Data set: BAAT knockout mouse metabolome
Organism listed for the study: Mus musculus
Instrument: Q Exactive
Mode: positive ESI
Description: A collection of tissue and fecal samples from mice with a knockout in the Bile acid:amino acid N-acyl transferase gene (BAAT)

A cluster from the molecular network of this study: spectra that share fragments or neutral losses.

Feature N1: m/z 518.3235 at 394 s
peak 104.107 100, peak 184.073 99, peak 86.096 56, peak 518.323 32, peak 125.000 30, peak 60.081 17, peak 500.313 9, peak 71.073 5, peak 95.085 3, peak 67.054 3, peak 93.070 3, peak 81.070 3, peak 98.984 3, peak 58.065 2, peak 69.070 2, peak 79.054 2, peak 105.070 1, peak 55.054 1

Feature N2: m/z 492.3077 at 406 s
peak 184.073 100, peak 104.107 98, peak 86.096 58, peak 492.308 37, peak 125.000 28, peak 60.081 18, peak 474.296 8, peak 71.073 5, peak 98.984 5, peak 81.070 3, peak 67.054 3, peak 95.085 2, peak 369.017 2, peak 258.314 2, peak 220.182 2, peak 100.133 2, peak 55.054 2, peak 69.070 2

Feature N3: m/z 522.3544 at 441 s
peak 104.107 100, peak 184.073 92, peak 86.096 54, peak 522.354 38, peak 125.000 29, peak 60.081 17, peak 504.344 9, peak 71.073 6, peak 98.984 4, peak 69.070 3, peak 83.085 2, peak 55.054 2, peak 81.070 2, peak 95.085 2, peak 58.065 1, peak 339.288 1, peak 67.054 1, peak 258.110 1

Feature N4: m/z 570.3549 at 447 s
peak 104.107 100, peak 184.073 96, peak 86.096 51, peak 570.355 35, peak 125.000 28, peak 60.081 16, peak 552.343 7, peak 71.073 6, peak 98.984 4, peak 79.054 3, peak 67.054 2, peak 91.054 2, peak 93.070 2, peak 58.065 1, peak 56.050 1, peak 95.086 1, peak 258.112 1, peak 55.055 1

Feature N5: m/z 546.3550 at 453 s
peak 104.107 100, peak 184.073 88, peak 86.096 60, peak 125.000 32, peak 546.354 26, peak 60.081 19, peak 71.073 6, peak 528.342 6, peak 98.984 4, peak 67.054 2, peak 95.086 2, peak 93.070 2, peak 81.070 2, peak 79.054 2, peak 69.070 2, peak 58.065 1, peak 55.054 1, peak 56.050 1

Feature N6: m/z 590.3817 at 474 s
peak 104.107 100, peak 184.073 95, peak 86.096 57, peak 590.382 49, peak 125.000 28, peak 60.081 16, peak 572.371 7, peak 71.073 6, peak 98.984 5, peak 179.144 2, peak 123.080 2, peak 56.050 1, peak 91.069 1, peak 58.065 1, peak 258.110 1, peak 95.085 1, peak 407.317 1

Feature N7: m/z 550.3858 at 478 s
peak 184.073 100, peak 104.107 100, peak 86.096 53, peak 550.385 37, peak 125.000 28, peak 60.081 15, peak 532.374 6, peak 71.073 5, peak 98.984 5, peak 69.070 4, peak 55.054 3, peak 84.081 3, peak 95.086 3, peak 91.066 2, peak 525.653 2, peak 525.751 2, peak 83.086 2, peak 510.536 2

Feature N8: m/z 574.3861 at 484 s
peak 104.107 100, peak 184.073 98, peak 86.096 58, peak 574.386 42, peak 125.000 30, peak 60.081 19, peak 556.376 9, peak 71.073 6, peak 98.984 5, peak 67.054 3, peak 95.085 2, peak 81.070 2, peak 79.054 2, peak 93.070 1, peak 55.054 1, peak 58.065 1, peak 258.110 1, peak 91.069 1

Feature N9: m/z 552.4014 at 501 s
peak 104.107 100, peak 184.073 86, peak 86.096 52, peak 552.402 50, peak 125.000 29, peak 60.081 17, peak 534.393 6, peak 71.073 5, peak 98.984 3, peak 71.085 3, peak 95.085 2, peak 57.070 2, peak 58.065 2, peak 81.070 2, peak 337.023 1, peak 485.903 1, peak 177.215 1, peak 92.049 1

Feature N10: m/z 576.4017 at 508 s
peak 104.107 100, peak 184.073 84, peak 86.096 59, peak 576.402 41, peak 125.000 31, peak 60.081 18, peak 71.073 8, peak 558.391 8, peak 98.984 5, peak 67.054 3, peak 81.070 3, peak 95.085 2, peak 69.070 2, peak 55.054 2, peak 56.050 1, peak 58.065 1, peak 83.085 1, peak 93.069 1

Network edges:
N5 to N8: +28.031, +C2H4
N5 to N4: +24.000, +C2
N5 to N10: +30.047, +C2H6
N1 to N5: +28.031, +C2H4
N3 to N5: +24.001, +C2
N5 to N6: +44.027, +C2H4O
N2 to N5: +54.047, +C4H6
N5 to N9: +6.046, +H6
N5 to N7: +4.031, +H4

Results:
N5: Level 3: LPC 20:3 | C28H52NO7P | [M+H]+.
N8: lysophosphatidylcholine; LPC 22:3; C30H56NO7P; [M+H]+.
N4: Fragments are those of a lysophosphatidylcholine. Mass fits LPC 22:5, C30H52NO7P, as [M+H]+.
N10: Level 3: LPC 22:2 | C30H58NO7P | [M+H]+.
N1: Level 3: LPC 18:3 | C26H48NO7P | [M+H]+. The chain is known only by its carbons and double bonds.
N3: LPC 18:1, C26H52NO7P, [M+H]+; lysophosphatidylcholine by its class-specific fragments.
N6: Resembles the [M+H]+ spectrum of LPC 20:3 (m/z 546.3554); the precursor differs by +C2H4O. Ion C30H57NO8P+, neutral C30H56NO8P. The scaffold is a hypothesis.
N2: [M+H]+ of LPC 16:2, C24H46NO7P (rule-based lipid annotation). Double-bond position and branching are not determined.
N9: Level 3: LPC 20:0 | C28H58NO7P | [M+H]+.
N7: lysophosphatidylcholine; LPC 20:1; C28H56NO7P; [M+H]+.
